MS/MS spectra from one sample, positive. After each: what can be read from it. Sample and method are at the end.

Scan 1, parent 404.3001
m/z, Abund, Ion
55.054, 14, C4H7+
57.034, 6, 
57.070, 5, C4H9+
67.054, 37, C5H7+
69.070, 28, C5H9+
79.054, 14, 
81.070, 46, C6H9+
83.085, 17, C6H11+
91.054, 7, C7H7+
93.070, 20, C7H9+
95.085, 55, C7H11+
97.065, 4, 
97.101, 11, C7H13+
105.070, 4, C8H9+
107.086, 12, C8H11+
109.101, 27, C8H13+
111.117, 4, 
119.085, 12, C9H11+
121.101, 22, C9H13+
123.117, 9, C9H15+
129.896, 3, 
135.117, 19, C10H15+
147.116, 7, C11H15+
149.133, 6, 
161.132, 6, C12H17+
178.806, 4, 
217.194, 11, C16H25+
235.205, 21, 
239.133, 4, 
253.216, 16, C16H29O2+
277.219, 6, 
295.227, 31, 
369.263, 100, C21H37O5+
Interpretation: Level 3: related to the [M+NH4]+ ion of Nephrosteranic acid, CCCCCCCCCCCC1OC(=O)C(C)C1C(=O)O, with +C4H8O2 (+88.0524 Da). Ion C21H42NO6+, neutral C21H38O6. The formula is firmer than the structure. Retention 7.4 min.

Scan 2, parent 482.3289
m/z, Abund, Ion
67.054, 4, C5H7+
81.070, 7, C6H9+
90.037, 5, 
93.070, 7, C7H9+
95.086, 8, C7H11+
98.060, 36, 
105.070, 8, C8H9+
107.085, 11, C8H11+
108.048, 100, C3H10NOS+
109.101, 7, C8H13+
119.086, 10, C9H11+
121.101, 5, C9H13+
131.086, 7, C10H11+
133.101, 7, C10H13+
135.117, 6, C10H15+
145.101, 7, C11H13+
147.116, 9, C11H15+
159.117, 7, C12H15+
161.132, 6, C12H17+
171.116, 4, 
173.132, 5, C13H17+
187.148, 5, C14H19+
199.148, 6, C15H19+
211.148, 8, C16H19+
213.163, 7, C16H21+
215.179, 5, C16H23+
229.158, 4, 
295.241, 7, 
321.257, 17, C24H33+
339.268, 19, C24H35O+
382.310, 65, 
400.320, 20, 
428.297, 6, C27H42NOS+
446.308, 98, C27H44NO2S+
464.319, 40, C27H46NO3S+
482.329, 7, C27H48NO4S+ precursor
Interpretation: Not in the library, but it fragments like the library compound (CC(CCC(=O)O)C1CCC2C3C(O)CC4CC(N(C)CCS(=O)(=O)O)CCC4(C)C3CCC12C) offset by -31.9898 = -O2. That gives C27H47NO4S ([M+H]+). Treat the relationship as a lead only. Retention 6.2 min.

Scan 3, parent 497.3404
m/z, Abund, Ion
75.026, 3, 
90.037, 8, C3H8NS+
95.086, 6, C7H11+
98.060, 29, C5H8NO+
100.076, 6, C5H10NO+
107.086, 4, C8H11+
108.048, 73, C3H10NOS+
109.101, 3, 
145.102, 4, 
147.117, 3, 
157.102, 3, 
159.117, 6, C12H15+
161.132, 3, 
169.102, 3, 
171.117, 3, 
185.133, 4, 
185.149, 2, 
187.147, 3, 
197.133, 2, 
209.131, 3, 
213.164, 4, C16H21+
225.740, 2, 
246.074, 3, 
319.241, 7, 
337.251, 16, 
380.294, 6, C26H38NO+
392.389, 3, 
398.253, 5, C25H36NOS+
398.305, 100, C26H40NO2+
416.315, 10, C26H42NO3+
444.289, 13, 
462.303, 72, C27H44NO3S+
480.314, 89, C27H46NO4S+
492.465, 3, 
Interpretation: Likely formula C27H45NO4S ([M+NH4]+, ion C27H49N2O4S+). Retention 6.1 min.
Chance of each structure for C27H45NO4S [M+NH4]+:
- CC(CCC(=O)NCCS(C)=O)C1CCC2C3C(O)CC4CC(=O)CCC4(C)C3CCC12C (in silico), p=19%
- other, p=81%

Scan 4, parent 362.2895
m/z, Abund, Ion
55.055, 8, C4H7+
57.034, 6, C3H5O+
57.070, 9, C4H9+
67.054, 40, C5H7+
69.070, 17, C5H9+
71.085, 11, C5H11+
79.054, 7, C6H7+
81.070, 60, C6H9+
83.085, 19, C6H11+
85.101, 8, C6H13+
93.070, 7, C7H9+
95.085, 63, C7H11+
97.101, 15, C7H13+
109.101, 47, C8H13+
111.117, 13, C8H15+
121.101, 8, C9H13+
123.117, 18, C9H15+
125.133, 8, C9H17+
137.132, 9, C10H17+
175.148, 8, C13H19+
207.211, 15, 
217.194, 15, C16H25+
235.205, 11, C16H27O+
327.253, 100, C19H35O4+
Interpretation: Likely formula C19H36O5 ([M+NH4]+, ion C19H40NO5+). Retention 7.4 min.

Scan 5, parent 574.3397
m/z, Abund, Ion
81.069, 6, C6H9+
91.069, 8, 
95.085, 7, C7H11+
108.011, 11, C2H6NO2S+
119.086, 8, C9H11+
126.022, 100, C2H8NO3S+
159.117, 8, C12H15+
161.133, 8, C12H17+
196.017, 6, 
520.307, 37, C29H46NO5S+
538.317, 32, 
Interpretation: Likely formula C29H51NO8S ([M+H]+, ion C29H52NO8S+). Retention 5.5 min.

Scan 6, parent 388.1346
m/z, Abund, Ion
64.971, 5, 
84.044, 100, C4H6NO+
84.081, 7, C5H10N+
98.084, 7, 
102.055, 29, C4H8NO2+
130.050, 60, C5H8NO3+
168.066, 17, C8H10NO3+
195.077, 15, C9H11N2O3+
213.087, 14, C9H13N2O4+
214.070, 7, C9H12NO5+
241.082, 16, C10H13N2O5+
249.930, 6, 
259.092, 27, C10H15N2O6+
273.722, 7, 
342.130, 11, C14H20N3O7+
388.134, 13, C15H22N3O9+ precursor
Interpretation: Composition C15H22N3O9+; not identified further. Retention 1.2 min.

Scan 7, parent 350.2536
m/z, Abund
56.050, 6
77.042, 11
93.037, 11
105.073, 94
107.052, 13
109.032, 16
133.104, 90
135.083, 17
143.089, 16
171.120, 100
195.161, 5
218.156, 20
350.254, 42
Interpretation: Unassigned. Retention 6.6 min.

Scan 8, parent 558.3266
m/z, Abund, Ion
67.054, 7, C5H7+
81.070, 12, C6H9+
93.070, 9, C7H9+
95.086, 8, C7H11+
95.967, 3, 
105.070, 9, C8H9+
107.085, 12, C8H11+
109.101, 9, C8H13+
118.120, 3, 
119.085, 8, C9H11+
121.101, 12, C9H13+
131.086, 6, C10H11+
133.101, 7, C10H13+
135.117, 10, C10H15+
143.086, 4, C11H11+
145.101, 14, C11H13+
147.117, 13, C11H15+
159.117, 11, C12H15+
161.132, 15, C12H17+
163.149, 4, C12H19+
173.133, 6, C13H17+
175.148, 6, C13H19+
187.147, 5, C14H19+
199.148, 6, C15H19+
219.137, 5, C14H19O2+
235.929, 4, 
253.195, 13, C19H25+
255.211, 76, C19H27+
283.242, 9, C21H31+
293.224, 5, 
311.236, 17, 
329.247, 100, C22H33O2+
347.257, 39, C22H35O3+
460.285, 8, 
461.293, 6, 
Interpretation: Likely formula C28H44O10 ([M+NH4]+, ion C28H48NO10+). Retention 5.8 min.

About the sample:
Source: Mus musculus
MS platform: Q Exactive
Preparation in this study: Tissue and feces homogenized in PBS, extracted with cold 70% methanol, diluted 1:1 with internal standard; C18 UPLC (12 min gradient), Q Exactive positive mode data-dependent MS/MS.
This injection: material: ileum; extract: 70% methanol; genotype: Baat knockout
Project: BAAT knockout mouse metabolome
